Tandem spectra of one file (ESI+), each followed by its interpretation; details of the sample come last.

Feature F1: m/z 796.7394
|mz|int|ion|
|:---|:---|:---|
|81.0695|8|C6H9+|
|95.0850|15|C7H11+|
|109.1007|10|C8H13+|
|123.1162|6|C9H15+|
|184.0724|39||
|239.2359|7|C16H31O+|
|523.4714|50|C33H63O4+|
|524.4747|100||
|551.5029|23|C35H67O4+|
|552.5063|53||
Which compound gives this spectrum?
Level 3: TG 46:0 | C49H94O6 | [M+NH4]+. RT 2516 s.

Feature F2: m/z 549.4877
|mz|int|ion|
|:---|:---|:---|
|69.0698|45|C5H9+|
|71.0854|40|C5H11+|
|81.0698|79|C6H9+|
|83.0854|59|C6H11+|
|95.0854|100|C7H11+|
|97.1010|50|C7H13+|
|109.1010|59|C8H13+|
|121.1009|36|C9H13+|
|221.0840|47||
|239.0947|40||
Identity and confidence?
The ion is C35H65O4+. Class: Glycerolipids. RT 2517 s.

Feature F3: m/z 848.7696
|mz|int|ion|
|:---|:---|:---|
|81.0697|14|C6H9+|
|95.0854|18|C7H11+|
|109.1010|12|C8H13+|
|549.4872|53|C35H65O4+|
|550.4908|100||
|575.5029|29|C37H67O4+|
|576.5064|68||
|577.5184|26|C37H69O4+|
|578.5220|58||
|604.5375|19||
What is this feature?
Level 3: TG 50:2 | C53H98O6 | [M+NH4]+. RT 2517 s.

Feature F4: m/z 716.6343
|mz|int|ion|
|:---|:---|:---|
|95.0853|6|C7H11+|
|135.1164|10|C10H15+|
|147.1160|13|C11H15+|
|161.1318|15|C12H17+|
|175.1476|6|C13H19+|
|243.2105|6|C18H27+|
|369.3511|100|C27H45+|
|385.7728|8||
|469.8686|6||
|511.9139|8||
Which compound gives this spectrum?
cholesteryl ester; CE 22:5; C49H78O2; [M+NH4]+. RT 2518 s.

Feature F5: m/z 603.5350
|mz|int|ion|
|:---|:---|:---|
|67.0539|40|C5H7+|
|69.0696|48|C5H9+|
|81.0695|75|C6H9+|
|83.0852|62|C6H11+|
|95.0851|100|C7H11+|
|97.1007|54|C7H13+|
|109.1007|50|C8H13+|
|121.1006|48|C9H13+|
|135.1163|53|C10H15+|
|265.2520|48|C18H33O+|
What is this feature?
The ion is C39H71O4+. Class: Glycerolipids. RT 2520 s.

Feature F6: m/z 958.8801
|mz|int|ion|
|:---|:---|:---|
|85.1008|12|C6H13+|
|100.1118|3||
|102.1273|100||
|120.9481|3||
|822.3902|3||
Which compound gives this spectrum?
The ion is C61H116NO6+. Class: Glycerolipids. RT 2524 s.

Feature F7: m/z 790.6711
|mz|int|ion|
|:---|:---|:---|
|86.0962|4||
|88.0753|13|C4H10NO+|
|138.9591|3||
|142.0859|100|C7H12NO2+|
|184.0731|91|C5H15NO4P+|
|185.0767|15||
|186.0782|7||
|366.0301|3||
|382.8997|3||
|504.1366|3||
Annotation?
Level 3: PC O-37:0 | C45H92NO7P | [M+H]+. Only the total of carbons and double bonds is known. RT 2527 s.

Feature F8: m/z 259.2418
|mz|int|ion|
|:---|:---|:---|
|81.0697|42|C6H9+|
|91.0541|29|C7H7+|
|95.0854|50|C7H11+|
|105.0696|60|C8H9+|
|107.0854|40|C8H11+|
|109.1010|29|C8H13+|
|119.0853|68|C9H11+|
|133.1010|78|C10H13+|
|147.1166|100|C11H15+|
|161.1322|33|C12H17+ loss of C7H14|
Identity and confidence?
The ion is C19H31+. RT 2528 s.

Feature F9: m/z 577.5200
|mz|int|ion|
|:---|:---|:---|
|67.0540|31|C5H7+|
|69.0696|39|C5H9+|
|71.0852|38|C5H11+|
|81.0695|69|C6H9+|
|83.0852|64|C6H11+|
|85.1008|33|C6H13+|
|95.0851|100|C7H11+|
|97.1007|45|C7H13+|
|109.1007|62|C8H13+|
|135.1163|29|C10H15+|
What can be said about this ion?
The ion is C37H69O4+. Class: Glycerolipids. RT 2529 s.

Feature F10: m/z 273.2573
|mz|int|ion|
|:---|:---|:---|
|81.0696|53|C6H9+|
|95.0852|81|C7H11+|
|105.0695|72|C8H9+|
|107.0851|53|C8H11+|
|109.1008|65|C8H13+|
|119.0850|82|C9H11+|
|121.1007|44|C9H13+|
|133.1007|71|C10H13+|
|147.1163|100|C11H15+|
|161.1320|85|C12H17+|
What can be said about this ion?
The ion is C20H33+. RT 2530 s.

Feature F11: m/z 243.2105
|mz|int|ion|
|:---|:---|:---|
|81.0696|40|C6H9+|
|95.0853|92|C7H11+|
|107.0851|38|C8H11+|
|109.1009|62|C8H13+|
|133.1008|62|C10H13+|
|135.1165|72|C10H15+|
|147.1165|100|C11H15+ loss of C7H12|
|149.1321|38|C11H17+ loss of C7H10|
|161.1321|71|C12H17+ loss of C6H10|
|243.2103|85|C18H27+ precursor|
What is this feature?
The ion is C18H27+. RT 2530 s.

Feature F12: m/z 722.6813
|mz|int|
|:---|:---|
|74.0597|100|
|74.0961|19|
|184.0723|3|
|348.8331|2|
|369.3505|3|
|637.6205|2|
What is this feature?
Level 4: C49H88NO2+. RT 2531 s.

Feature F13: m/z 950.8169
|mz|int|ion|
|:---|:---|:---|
|81.0695|27|C6H9+|
|91.0537|14|C7H7+|
|95.0853|22|C7H11+|
|109.1007|15|C8H13+|
|121.1004|19|C9H13+|
|135.1164|15|C10H15+|
|339.2888|13|C21H39O3+|
|603.5340|100|C39H71O4+|
|629.5458|13||
|651.5339|39|C43H71O4+|
Identity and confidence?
Level 3: TG 58:7 | C61H104O6 | [M+NH4]+. RT 2536 s.

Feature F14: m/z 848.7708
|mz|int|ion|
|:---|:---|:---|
|81.0695|14|C6H9+|
|95.0850|21|C7H11+|
|109.1006|13|C8H13+|
|549.4871|19|C35H65O4+|
|550.4907|37||
|551.5034|26|C35H67O4+|
|552.5062|45||
|575.5026|45|C37H67O4+|
|576.5060|100||
|578.5220|26||
Best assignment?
Lipid: TG 50:2 (C53H98O6, [M+NH4]+). Only the total of carbons and double bonds is known. RT 2538 s.

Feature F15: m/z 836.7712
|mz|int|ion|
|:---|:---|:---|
|81.0696|12|C6H9+|
|95.0853|17|C7H11+|
|97.1009|12|C7H13+|
|109.1009|14|C8H13+|
|184.0728|100||
|537.4873|75|C34H65O4+|
|549.4868|23|C35H65O4+|
|563.5034|69|C36H67O4+|
|565.5153|15||
|577.5191|46|C37H69O4+|
Annotation?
[M+NH4]+ of TG 49:1, C52H98O6 (rule-based lipid annotation). RT 2541 s.

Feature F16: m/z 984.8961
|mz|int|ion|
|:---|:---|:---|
|85.1009|10|C6H13+|
|102.1275|100||
|107.9217|5||
|119.0348|7||
|155.1092|5||
|179.7886|5||
|452.4157|5||
|574.2719|5||
What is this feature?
The ion is C63H118NO6+. RT 2542 s.

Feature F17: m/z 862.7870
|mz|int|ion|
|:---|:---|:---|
|81.0695|21|C6H9+|
|95.0851|30|C7H11+|
|97.1006|15|C7H13+|
|109.1007|27|C8H13+|
|563.5029|100|C36H67O4+|
|565.5182|68|C36H69O4+|
|575.5028|59|C37H67O4+|
|577.5189|29|C37H69O4+|
|589.5184|97|C38H69O4+|
|603.5350|33|C39H71O4+|
Best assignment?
[M+NH4]+ of TG 51:2, C54H100O6 (rule-based lipid annotation). Only the total of carbons and double bonds is known. RT 2553 s.

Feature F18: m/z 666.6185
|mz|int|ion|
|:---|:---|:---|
|95.0855|5|C7H11+|
|109.1011|7|C8H13+|
|135.1167|10|C10H15+|
|147.1168|13|C11H15+|
|149.1323|6|C11H17+|
|161.1323|14|C12H17+|
|175.1481|7|C13H19+|
|233.2261|5|C17H29+|
|243.2106|7|C18H27+|
|369.3511|100|C27H45+|
What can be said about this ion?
CE 18:2, C45H76O2, [M+NH4]+; cholesteryl ester by its class-specific fragments. Double-bond position and branching are not determined. RT 2557 s.

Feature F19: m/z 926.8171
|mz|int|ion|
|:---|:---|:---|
|81.0696|39|C6H9+|
|95.0852|39|C7H11+|
|109.1009|29|C8H13+|
|121.1008|23|C9H13+|
|289.2523|18|C20H33O+|
|577.5193|20|C37H69O4+|
|603.5341|100|C39H71O4+|
|625.5186|70|C41H69O4+|
|627.5341|57|C41H71O4+|
|629.5506|67|C41H73O4+|
What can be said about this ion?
triacylglycerol; TG 56:5; C59H104O6; [M+NH4]+. Only the total of carbons and double bonds is known. RT 2559 s.

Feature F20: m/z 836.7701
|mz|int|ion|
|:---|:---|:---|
|81.0698|12|C6H9+|
|95.0854|15|C7H11+|
|109.1010|11|C8H13+|
|184.0731|18||
|537.4885|64||
|549.4885|16||
|551.5043|22||
|563.5043|100||
|565.5200|8||
|577.5198|51||
Best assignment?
Level 3: TG 49:1 | C52H98O6 | [M+NH4]+. RT 2564 s.

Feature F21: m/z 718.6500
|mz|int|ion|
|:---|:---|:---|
|95.0851|11|C7H11+|
|109.1010|7|C8H13+|
|121.1011|7|C9H13+|
|135.1159|9|C10H15+|
|147.1157|12|C11H15+|
|161.1319|16|C12H17+|
|175.1473|7|C13H19+|
|184.0730|36||
|369.3521|100||
|398.2010|7||
Which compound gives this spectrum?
Level 3: CE 22:4 | C49H80O2 | [M+NH4]+. RT 2565 s.

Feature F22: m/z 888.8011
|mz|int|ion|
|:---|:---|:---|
|81.0696|11|C6H9+|
|83.0852|8|C6H11+|
|95.0852|16|C7H11+|
|265.2524|9|C18H33O+|
|575.5028|11|C37H67O4+|
|589.5183|100|C38H69O4+|
|591.5339|25|C38H71O4+|
|601.5175|15|C39H69O4+|
|603.5338|43|C39H71O4+|
|615.5340|12|C40H71O4+|
What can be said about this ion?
[M+NH4]+ of TG 53:3, C56H102O6 (rule-based lipid annotation). RT 2566 s.

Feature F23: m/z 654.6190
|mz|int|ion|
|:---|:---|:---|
|81.0695|9|C6H9+|
|83.0850|10|C6H11+|
|95.0852|9|C7H11+|
|97.1009|8|C7H13+|
|109.1007|9|C8H13+|
|135.1161|13|C10H15+|
|147.1162|17|C11H15+|
|161.1317|13|C12H17+|
|175.1483|7|C13H19+|
|369.3509|100|C27H45+|
What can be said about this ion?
cholesteryl ester; CE 17:1; C44H76O2; [M+NH4]+. RT 2570 s.

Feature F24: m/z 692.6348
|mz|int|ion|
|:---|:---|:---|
|81.0696|5|C6H9+|
|135.1162|9|C10H15+|
|147.1164|14|C11H15+|
|149.1324|7|C11H17+|
|161.1317|13|C12H17+|
|175.1484|6|C13H19+|
|189.1629|5|C14H21+|
|203.1784|5|C15H23+|
|243.2088|5||
|369.3512|100|C27H45+|
Which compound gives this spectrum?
cholesteryl ester; CE 20:3; C47H78O2; [M+NH4]+. Double-bond position and branching are not determined. RT 2571 s.

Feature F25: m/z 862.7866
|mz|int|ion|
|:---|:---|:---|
|81.0696|22|C6H9+|
|95.0852|30|C7H11+|
|109.1008|20|C8H13+|
|123.1164|16|C9H15+|
|563.5028|81|C36H67O4+|
|565.5187|82|C36H69O4+|
|575.5029|81|C37H67O4+|
|577.5186|36|C37H69O4+|
|589.5186|100|C38H69O4+|
|603.5339|24|C39H71O4+|
Best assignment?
Lipid: TG 51:2 (C54H100O6, [M+NH4]+). Only the total of carbons and double bonds is known. RT 2573 s.

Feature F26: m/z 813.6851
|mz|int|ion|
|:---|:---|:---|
|86.0965|4|C5H12N+|
|124.9998|2||
|184.0732|100|C5H15NO4P+|
|185.0765|14||
|250.8193|2||
Identity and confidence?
Level 3: SM 42:2;O2 | C47H93N2O6P | [M+H]+. RT 2583 s.

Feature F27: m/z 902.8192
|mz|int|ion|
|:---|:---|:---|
|81.0695|8|C6H9+|
|83.0854|5|C6H11+|
|95.0850|10|C7H11+|
|97.1006|7|C7H13+|
|109.1007|7|C8H13+|
|121.1006|6|C9H13+|
|135.1162|7|C10H15+|
|265.2517|10|C18H33O+|
|603.5338|48|C39H71O4+|
|604.5370|100||
Identity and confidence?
Lipid: TG 54:3 (C57H104O6, [M+NH4]+). Sum composition; the individual chains are not resolved. RT 2590 s.

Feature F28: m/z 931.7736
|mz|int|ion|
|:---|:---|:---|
|92.0615|3|C7H8+•|
|401.0108|3||
|438.4255|4||
|566.1723|4||
|605.5464|10|C37H74NaO4+|
|625.5104|6||
|627.5304|16|C39H72NaO4+|
|647.5008|16|C41H68NaO4+|
|649.5172|12||
|931.7705|100|C59H104NaO6+ precursor|
Which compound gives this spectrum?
Likely formula C59H104O6 ([M+Na]+, ion C59H104NaO6+). Class: Glycerolipids. RT 2593 s.

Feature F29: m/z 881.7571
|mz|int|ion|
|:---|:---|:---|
|81.0693|3|C6H9+|
|83.0852|3|C6H11+|
|97.9702|3||
|265.2523|3|C18H33O+|
|524.6170|2||
|577.5183|18|C37H69O4+|
|599.5001|23||
|603.5353|8||
|625.5149|10|C39H70NaO4+|
|881.7549|100|C55H102NaO6+ precursor|
Identity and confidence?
Likely formula C55H102O6 ([M+Na]+, ion C55H102NaO6+). Class: Glycerolipids. RT 2595 s.

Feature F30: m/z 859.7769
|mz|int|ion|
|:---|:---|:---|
|81.0695|26|C6H9+|
|83.0851|22|C6H11+|
|95.0850|37|C7H11+|
|97.1007|21|C7H13+|
|109.1007|23|C8H13+|
|121.1006|19|C9H13+|
|265.2519|26|C18H33O+|
|577.5179|100|C37H69O4+|
|603.5332|66|C39H71O4+|
|859.7664|19|C55H103O6+ precursor|
Best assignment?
Likely formula C55H102O6 ([M+H]+, ion C55H103O6+). Class: Glycerolipids. RT 2608 s.

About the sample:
Species: Homo sapiens
MS platform: Orbitrap Eclipse
Material: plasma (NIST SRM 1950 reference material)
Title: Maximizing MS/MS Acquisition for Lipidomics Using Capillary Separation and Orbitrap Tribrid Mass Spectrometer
Tags: lipidomics, nanoLC, tribrid instrument
